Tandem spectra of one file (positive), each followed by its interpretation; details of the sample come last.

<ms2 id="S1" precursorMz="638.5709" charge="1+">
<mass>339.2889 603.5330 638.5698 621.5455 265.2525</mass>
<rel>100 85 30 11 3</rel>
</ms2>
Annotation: diacylglycerol; DG 18:1_18:1; C39H72O5; [M+NH4]+. Elutes at 480 s.
Annotated peaks: 638.5698: precursor; 621.5455: C39H73O5+; 603.5330: C39H71O4+; 339.2889: C21H39O3+

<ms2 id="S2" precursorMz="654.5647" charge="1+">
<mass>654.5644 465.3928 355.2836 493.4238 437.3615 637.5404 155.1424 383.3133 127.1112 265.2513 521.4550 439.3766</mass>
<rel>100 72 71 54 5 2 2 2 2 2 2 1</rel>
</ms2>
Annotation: [M+NH4]+ of TG 36:1, C39H72O6 (rule-based lipid annotation). Elutes at 499 s.
Annotated peaks: 654.5644: precursor; 493.4238: C31H57O4+; 465.3928: C29H53O4+; 437.3615: C27H49O4+; 355.2836: C21H39O4+

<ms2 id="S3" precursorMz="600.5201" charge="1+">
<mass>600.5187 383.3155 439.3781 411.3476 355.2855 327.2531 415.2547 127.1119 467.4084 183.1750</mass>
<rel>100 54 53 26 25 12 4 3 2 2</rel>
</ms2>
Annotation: triacylglycerol; TG 32:0; C35H66O6; [M+NH4]+. Sum composition; the individual chains are not resolved. Elutes at 465 s.
Annotated peaks: 600.5187: precursor; 467.4084: C29H55O4+; 439.3781: C27H51O4+; 411.3476: C25H47O4+; 383.3155: C23H43O4+; 355.2855: C21H39O4+; 327.2531: C19H35O4+; 127.1119: C8H15O+

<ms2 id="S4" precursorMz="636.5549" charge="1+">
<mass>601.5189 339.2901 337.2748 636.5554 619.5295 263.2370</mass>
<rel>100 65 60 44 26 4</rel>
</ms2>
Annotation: Lipid: DG 18:1_18:2 (C39H70O5, [M+NH4]+). Elutes at 460 s.
Annotated peaks: 636.5554: precursor; 619.5295: C39H71O5+; 601.5189: C39H69O4+; 339.2901: C21H39O3+; 337.2748: C21H37O3+

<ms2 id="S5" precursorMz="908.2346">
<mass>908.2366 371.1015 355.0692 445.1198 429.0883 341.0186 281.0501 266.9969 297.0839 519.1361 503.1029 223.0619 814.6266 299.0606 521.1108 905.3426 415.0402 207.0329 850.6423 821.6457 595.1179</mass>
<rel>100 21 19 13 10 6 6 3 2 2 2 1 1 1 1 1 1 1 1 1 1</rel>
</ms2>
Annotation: Not annotated. Elutes at 466 s.

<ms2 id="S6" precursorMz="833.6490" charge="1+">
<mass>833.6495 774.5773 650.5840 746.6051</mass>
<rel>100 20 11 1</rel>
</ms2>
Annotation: Lipid SM 42:3;O2 (C47H91N2O6P, [M+Na]+); chains and positions are not fixed. (p = 1.00). Elutes at 450 s.
Annotated peaks: 833.6495: precursor; 774.5773: C44H82NNaO6P+

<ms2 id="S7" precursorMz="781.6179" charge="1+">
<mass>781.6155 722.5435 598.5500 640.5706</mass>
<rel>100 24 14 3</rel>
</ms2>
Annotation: Ion C43H87N2NaO6P+, likely [M+Na]+ of C43H87N2O6P; structure open. Class: Sphingolipids. (p = 0.90). Elutes at 440 s.
Annotated peaks: 781.6155: precursor; 722.5435: C40H78NNaO6P+; 640.5706: C42H74NO3+

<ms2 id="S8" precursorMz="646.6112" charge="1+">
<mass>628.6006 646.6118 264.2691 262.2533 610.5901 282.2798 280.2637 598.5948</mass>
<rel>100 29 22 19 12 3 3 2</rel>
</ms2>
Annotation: Ion C42H80NO3+, likely [M+H]+ of C42H79NO3; structure open. Class: Sphingolipids. (p = 0.99). Elutes at 485 s.
Annotated peaks: 646.6118: precursor; 628.6006: C42H78NO2+; 610.5901: C42H76NO+; 264.2691: C18H34N+; 262.2533: C18H32N+

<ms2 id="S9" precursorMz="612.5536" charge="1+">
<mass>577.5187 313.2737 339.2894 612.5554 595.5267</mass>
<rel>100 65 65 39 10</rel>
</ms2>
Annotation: Lipid: DG 16:0_18:1 (C37H70O5, [M+NH4]+). Chain lengths come from the fragments; sn-positions and double-bond positions are open. Elutes at 475 s.
Annotated peaks: 612.5554: precursor; 577.5187: C37H69O4+; 339.2894: C21H39O3+; 313.2737: C19H37O3+

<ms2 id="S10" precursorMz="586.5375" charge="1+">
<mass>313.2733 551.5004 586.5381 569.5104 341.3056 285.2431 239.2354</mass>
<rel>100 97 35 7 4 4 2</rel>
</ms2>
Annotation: [M+NH4]+ of DG 16:0_16:0, C35H68O5 (rule-based lipid annotation). Elutes at 472 s.
Annotated peaks: 586.5381: precursor; 341.3056: C21H41O3+; 313.2733: C19H37O3+

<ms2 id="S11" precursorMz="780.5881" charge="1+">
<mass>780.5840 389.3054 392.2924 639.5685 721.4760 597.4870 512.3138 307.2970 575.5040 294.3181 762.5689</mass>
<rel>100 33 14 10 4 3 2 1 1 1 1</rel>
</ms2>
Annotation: [M+H]+ of C45H82NO7P. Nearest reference: PE O-40:5; the fit is partial. Only the total of carbons and double bonds is known. Belongs to ether phosphatidylethanolamine. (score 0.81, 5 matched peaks). Elutes at 465 s.
Annotated peaks: 780.5840: precursor; 392.2924: C20H43NO4P+; 389.3054: C25H41O3+

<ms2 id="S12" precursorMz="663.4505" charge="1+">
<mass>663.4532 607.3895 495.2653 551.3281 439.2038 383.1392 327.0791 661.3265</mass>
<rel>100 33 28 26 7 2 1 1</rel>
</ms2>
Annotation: C42H63O4P, seen as [M+H]+. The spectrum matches Tris(2,4-di-tert-butylphenyl)phosphate, CC(C)(C)c1ccc(OP(=O)(Oc2ccc(C(C)(C)C)cc2C(C)(C)C)Oc2ccc(C(C)(C)C)cc2C(C)(C)C)c(C(C)(C)C)c1 (MSI level 2). No standard was run, so an isomer is possible. Belongs to Organic acids and derivatives > Organic phosphoric acids and derivatives. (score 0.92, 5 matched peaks). Elutes at 457 s.
Annotated peaks: 663.4532: precursor; 607.3895: C38H56O4P+; 551.3281: C34H48O4P+; 495.2653: C30H40O4P+; 439.2038: C26H32O4P+; 383.1392: C22H24O4P+

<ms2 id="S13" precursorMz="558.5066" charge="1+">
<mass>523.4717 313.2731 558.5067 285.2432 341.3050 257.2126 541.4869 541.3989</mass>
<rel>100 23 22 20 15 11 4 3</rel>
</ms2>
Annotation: diacylglycerol; DG 30:0; C33H64O5; [M+NH4]+. Sum composition; the individual chains are not resolved. Elutes at 442 s.
Annotated peaks: 558.5067: precursor; 523.4717: C33H63O4+; 341.3050: C21H41O3+; 313.2731: C19H37O3+; 285.2432: C17H33O3+; 257.2126: C15H29O3+

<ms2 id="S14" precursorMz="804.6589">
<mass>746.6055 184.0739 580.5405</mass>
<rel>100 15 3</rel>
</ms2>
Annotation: Unassigned. Elutes at 442 s.

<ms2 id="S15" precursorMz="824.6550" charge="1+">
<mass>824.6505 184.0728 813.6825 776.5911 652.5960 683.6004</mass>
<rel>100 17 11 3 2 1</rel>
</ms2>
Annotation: Level 3: PC O-40:4 | C48H90NO7P | [M+H]+. Sum composition; the individual chains are not resolved. Elutes at 476 s.
Annotated peaks: 824.6505: precursor; 683.6004: C45H79O4+; 184.0728: C5H15NO4P+

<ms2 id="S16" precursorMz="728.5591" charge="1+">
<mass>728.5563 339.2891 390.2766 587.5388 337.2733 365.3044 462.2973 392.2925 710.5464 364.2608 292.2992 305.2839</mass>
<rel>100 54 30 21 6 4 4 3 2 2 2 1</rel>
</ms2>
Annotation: Ion C41H79NO7P+, likely [M+H]+ of C41H78NO7P; structure open. Class: Glycerophospholipids. (p = 0.98). Elutes at 438 s.
Annotated peaks: 728.5563: precursor; 710.5464: C41H77NO6P+; 587.5388: C39H71O3+; 462.2973: C23H45NO6P+; 392.2925: C20H43NO4P+; 390.2766: C20H41NO4P+; 365.3044: C23H41O3+; 339.2891: C21H39O3+; 337.2733: C21H37O3+

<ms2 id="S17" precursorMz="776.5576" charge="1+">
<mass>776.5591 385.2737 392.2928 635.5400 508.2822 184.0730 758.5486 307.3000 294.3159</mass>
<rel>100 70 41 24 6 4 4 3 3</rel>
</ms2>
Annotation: Composition C45H79NO7P+; not identified further. Class: Glycerophospholipids. (p = 1.00). Elutes at 433 s.
Annotated peaks: 776.5591: precursor; 758.5486: C45H77NO6P+; 635.5400: C43H71O3+; 508.2822: C27H43NO6P+; 392.2928: C20H43NO4P+; 307.3000: C21H39O+; 184.0730: C5H15NO4P+

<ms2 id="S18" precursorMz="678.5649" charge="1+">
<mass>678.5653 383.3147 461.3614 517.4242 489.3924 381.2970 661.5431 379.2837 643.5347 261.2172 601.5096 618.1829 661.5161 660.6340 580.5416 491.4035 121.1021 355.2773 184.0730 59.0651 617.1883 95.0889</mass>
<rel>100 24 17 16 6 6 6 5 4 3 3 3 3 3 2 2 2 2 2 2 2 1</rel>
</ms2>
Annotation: Level 3: TG 38:3 | C41H72O6 | [M+NH4]+. Elutes at 488 s.
Annotated peaks: 678.5653: precursor; 661.5431: C41H73O6+; 643.5347: C41H71O5+; 601.5096: C38H67NO4+•; 517.4242: C33H57O4+; 489.3924: C31H53O4+; 461.3614: C29H49O4+; 383.3147: C23H43O4+; 379.2837: C23H39O4+; 121.1021: C9H13+

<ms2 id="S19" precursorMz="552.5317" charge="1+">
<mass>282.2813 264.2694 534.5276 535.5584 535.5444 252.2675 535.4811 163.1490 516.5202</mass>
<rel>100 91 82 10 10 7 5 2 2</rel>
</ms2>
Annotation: Fragments are those of a ceramide. Mass fits Cer 18:1;O2/17:0, C35H69NO3, as [M+H]+. Elutes at 470 s.
Annotated peaks: 534.5276: C35H68NO2+; 282.2813: C18H36NO+; 264.2694: C18H34N+; 252.2675: C17H34N+

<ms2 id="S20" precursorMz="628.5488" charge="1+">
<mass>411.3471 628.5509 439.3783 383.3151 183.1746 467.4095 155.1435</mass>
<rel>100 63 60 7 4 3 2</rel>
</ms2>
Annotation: Lipid: TG 34:0 (C37H70O6, [M+NH4]+). Only the total of carbons and double bonds is known. Elutes at 490 s.
Annotated peaks: 439.3783: C27H51O4+; 411.3471: C25H47O4+; 383.3151: C23H43O4+

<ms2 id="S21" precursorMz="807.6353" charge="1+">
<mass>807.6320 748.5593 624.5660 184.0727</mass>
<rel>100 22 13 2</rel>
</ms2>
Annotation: Lipid SM 40:2;O2 (C45H89N2O6P, [M+Na]+); chains and positions are not fixed. (p = 0.99). Elutes at 448 s.
Annotated peaks: 807.6320: precursor; 748.5593: C42H80NNaO6P+

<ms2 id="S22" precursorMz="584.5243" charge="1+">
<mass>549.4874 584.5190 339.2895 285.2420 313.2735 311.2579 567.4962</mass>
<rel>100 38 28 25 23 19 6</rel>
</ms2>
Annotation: Lipid: DG 32:1 (C35H66O5, [M+NH4]+). Elutes at 447 s.
Annotated peaks: 584.5190: precursor; 567.4962: C35H67O5+; 549.4874: C35H65O4+; 339.2895: C21H39O3+; 313.2735: C19H37O3+; 311.2579: C19H35O3+; 285.2420: C17H33O3+

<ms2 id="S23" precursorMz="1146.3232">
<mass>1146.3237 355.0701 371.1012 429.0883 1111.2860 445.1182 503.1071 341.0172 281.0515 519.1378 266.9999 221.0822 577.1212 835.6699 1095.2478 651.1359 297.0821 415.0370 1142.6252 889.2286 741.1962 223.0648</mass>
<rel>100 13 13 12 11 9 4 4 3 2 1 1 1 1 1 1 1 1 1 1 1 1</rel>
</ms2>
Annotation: No annotation. Elutes at 479 s.

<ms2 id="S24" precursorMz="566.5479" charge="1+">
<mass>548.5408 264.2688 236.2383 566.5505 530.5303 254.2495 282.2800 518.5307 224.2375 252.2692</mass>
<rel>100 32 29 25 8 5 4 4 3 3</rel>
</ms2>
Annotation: [M+H]+ of Cer 36:1;O2, C36H71NO3 (rule-based lipid annotation). Elutes at 447 s.
Annotated peaks: 566.5505: precursor; 548.5408: C36H70NO2+; 530.5303: C36H68NO+; 264.2688: C18H34N+; 254.2495: C16H32NO+; 236.2383: C16H30N+

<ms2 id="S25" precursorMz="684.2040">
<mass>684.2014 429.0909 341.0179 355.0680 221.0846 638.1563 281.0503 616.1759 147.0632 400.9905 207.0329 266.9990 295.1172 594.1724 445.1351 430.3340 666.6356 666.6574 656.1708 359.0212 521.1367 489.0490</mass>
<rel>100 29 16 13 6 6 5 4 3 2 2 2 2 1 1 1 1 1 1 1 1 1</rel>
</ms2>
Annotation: No confident match or formula. Elutes at 484 s.

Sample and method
This injection: run type: pooled QC; method: positive mode
Data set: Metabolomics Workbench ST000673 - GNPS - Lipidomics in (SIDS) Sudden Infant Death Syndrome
